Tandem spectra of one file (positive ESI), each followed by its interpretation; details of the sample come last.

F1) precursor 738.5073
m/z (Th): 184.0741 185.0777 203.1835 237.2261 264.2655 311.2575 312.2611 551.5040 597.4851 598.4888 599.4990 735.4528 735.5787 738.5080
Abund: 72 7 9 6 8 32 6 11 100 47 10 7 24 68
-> Level 4: C41H73NO8P+. Retention 619 s.
Fragment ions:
- m/z 184.0741 C12H10NO+
- m/z 264.2655 C18H34N+
- m/z 311.2575 C19H35O3+
- m/z 551.5040 C38H65NO+•
- m/z 597.4851 C39H65O4+
- m/z 599.4990 C39H67O4+
- m/z 738.5080 C41H73NO8P+ (precursor)

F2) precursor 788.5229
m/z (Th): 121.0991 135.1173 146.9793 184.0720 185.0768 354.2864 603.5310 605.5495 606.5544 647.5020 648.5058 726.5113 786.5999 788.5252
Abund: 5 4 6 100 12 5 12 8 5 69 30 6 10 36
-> Ion formula C45H75NO8P+; adduct and structure open. Class: Glycerophospholipids. Retention 621 s.
Fragment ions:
- m/z 121.0991 C9H13+
- m/z 184.0720 C5H15NO4P+
- m/z 603.5310 C39H71O4+
- m/z 606.5544 C42H72NO+
- m/z 647.5020 C43H67O4+
- m/z 726.5113 C44H73NO5P+ loss of CH2O3
- m/z 788.5252 C45H75NO8P+ (precursor)

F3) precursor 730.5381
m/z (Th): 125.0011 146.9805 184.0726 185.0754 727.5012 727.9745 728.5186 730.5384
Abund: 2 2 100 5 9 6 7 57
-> C40H77NO8P+; most likely C40H76NO8P as [M+H]+. No structure assigned. Class: Glycerophospholipids. Retention 629 s.
Fragment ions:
- m/z 184.0726 C5H15NO4P+
- m/z 730.5384 C40H77NO8P+ (precursor)

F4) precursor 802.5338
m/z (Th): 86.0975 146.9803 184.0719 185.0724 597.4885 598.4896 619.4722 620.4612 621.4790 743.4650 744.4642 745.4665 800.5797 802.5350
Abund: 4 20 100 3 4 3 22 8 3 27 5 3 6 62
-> Ion formula C44H78NNaO8P+; adduct and structure open. Class: Glycerophospholipids. Retention 636 s.
Fragment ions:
- m/z 146.9803 C2H5NaO4P+
- m/z 802.5350 C44H78NNaO8P+ (precursor)

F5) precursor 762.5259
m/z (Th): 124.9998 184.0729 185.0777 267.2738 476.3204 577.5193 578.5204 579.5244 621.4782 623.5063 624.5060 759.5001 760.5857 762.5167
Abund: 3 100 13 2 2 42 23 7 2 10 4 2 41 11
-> [M+H]+ of PS 34:1, C40H76NO10P (rule-based lipid annotation). Sum composition; the individual chains are not resolved. Retention 643 s.
Fragment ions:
- m/z 578.5204 C33H73NO4P+
- m/z 624.5060 C37H71NO4P+
- m/z 762.5167 C40H77NO10P+ (precursor)

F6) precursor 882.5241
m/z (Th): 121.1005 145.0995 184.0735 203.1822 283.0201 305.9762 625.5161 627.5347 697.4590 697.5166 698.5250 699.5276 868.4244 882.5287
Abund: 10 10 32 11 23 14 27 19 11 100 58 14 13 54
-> [M+H]+ of PS 44:11, C50H76NO10P (rule-based lipid annotation). Retention 662 s.
Fragment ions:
- m/z 121.1005 C9H13+
- m/z 145.0995 C11H13+
- m/z 882.5287 C50H77NO10P+ (precursor)

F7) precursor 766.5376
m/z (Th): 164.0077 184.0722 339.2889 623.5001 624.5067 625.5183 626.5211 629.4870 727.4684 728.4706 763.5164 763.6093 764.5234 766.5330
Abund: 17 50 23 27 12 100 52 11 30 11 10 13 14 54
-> Ion formula C43H77NO8P+; adduct and structure open. Class: Glycerophospholipids. Retention 679 s.
Fragment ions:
- m/z 184.0722 C5H15NO4P+
- m/z 624.5067 C37H71NO4P+
- m/z 625.5183 C41H69O4+
- m/z 626.5211 C37H73NO4P+
- m/z 629.4870 C36H70O6P+
- m/z 766.5330 C43H77NO8P+ (precursor)

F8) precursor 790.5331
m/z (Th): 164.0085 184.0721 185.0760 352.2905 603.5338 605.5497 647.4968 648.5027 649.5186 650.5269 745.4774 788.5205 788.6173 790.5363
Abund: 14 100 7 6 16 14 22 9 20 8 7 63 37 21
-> Best ion formula, uncertain: C45H77NO8P+. Class: Glycerophospholipids. Retention 682 s.
Fragment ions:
- m/z 164.0085 C4H7NO4P+
- m/z 184.0721 C5H15NO4P+
- m/z 649.5186 C43H69O4+
- m/z 745.4774 C43H70O8P+ loss of C2H7N
- m/z 790.5363 C45H77NO8P+ (precursor)

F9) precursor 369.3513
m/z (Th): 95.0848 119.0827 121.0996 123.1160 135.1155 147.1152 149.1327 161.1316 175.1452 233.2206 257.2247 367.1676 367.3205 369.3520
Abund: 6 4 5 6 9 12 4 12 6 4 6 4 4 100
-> Ion formula C27H45+; adduct and structure open. Class: Steroids and steroid derivatives. Retention 696 s.
Fragment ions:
- m/z 95.0848 C7H11+
- m/z 121.0996 C9H13+
- m/z 123.1160 C9H15+
- m/z 135.1155 C10H15+
- m/z 147.1152 C11H15+
- m/z 161.1316 C12H17+
- m/z 257.2247 C19H29+
- m/z 369.3520 C27H45+ (precursor)

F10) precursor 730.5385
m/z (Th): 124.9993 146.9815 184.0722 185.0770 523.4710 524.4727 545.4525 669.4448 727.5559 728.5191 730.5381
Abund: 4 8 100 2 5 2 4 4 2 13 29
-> C40H77NO8P+; most likely C40H76NO8P as [M+H]+. No structure assigned. Class: Glycerophospholipids. Retention 697 s.
Fragment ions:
- m/z 184.0722 C5H15NO4P+
- m/z 523.4710 C33H63O4+
- m/z 730.5381 C40H77NO8P+ (precursor)

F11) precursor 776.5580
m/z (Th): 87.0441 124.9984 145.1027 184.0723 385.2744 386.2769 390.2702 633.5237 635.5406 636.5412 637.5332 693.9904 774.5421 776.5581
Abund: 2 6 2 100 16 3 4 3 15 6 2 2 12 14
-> Ion formula C45H79NO7P+; adduct and structure open. Class: Glycerophospholipids. Retention 698 s.
Fragment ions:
- m/z 124.9984 C2H6O4P+
- m/z 184.0723 C5H15NO4P+
- m/z 385.2744 C28H35N+•
- m/z 776.5581 C45H79NO7P+ (precursor)

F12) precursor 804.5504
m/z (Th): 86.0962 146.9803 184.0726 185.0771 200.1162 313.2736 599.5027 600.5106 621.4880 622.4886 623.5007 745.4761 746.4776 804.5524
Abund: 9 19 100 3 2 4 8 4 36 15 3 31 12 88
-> Ion formula C44H80NNaO8P+; adduct and structure open. Class: Glycerophospholipids. Retention 704 s.
Fragment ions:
- m/z 86.0962 C5H12N+
- m/z 146.9803 C2H5NaO4P+
- m/z 745.4761 C41H71NaO8P+ loss of C3H9N
- m/z 804.5524 C44H80NNaO8P+ (precursor)

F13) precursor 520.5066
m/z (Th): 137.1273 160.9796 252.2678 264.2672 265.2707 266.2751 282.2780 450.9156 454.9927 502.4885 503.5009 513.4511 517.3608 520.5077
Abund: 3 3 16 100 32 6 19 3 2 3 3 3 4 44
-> Ion formula C34H66NO2+; adduct and structure open. Class: Sphingolipids. Retention 743 s.
Fragment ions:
- m/z 252.2678 C17H34N+
- m/z 264.2672 C18H34N+
- m/z 282.2780 C18H36NO+
- m/z 520.5077 C34H66NO2+ (precursor)

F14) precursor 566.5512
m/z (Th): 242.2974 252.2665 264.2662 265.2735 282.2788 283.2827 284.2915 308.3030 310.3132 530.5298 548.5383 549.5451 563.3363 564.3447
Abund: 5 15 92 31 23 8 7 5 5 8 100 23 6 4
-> Level 3: Cer 18:1;O2/18:0 | C36H71NO3 | [M+H]+. Retention 807 s.
Fragment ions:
- m/z 252.2665 C17H34N+
- m/z 264.2662 C18H34N+
- m/z 282.2788 C18H36NO+
- m/z 284.2915 C18H38NO+
- m/z 548.5383 C36H70NO2+ loss of H2O

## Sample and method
Source: Mus musculus
Mass spectrometer: maXis
Health: autism spectrum disorder model
Dataset: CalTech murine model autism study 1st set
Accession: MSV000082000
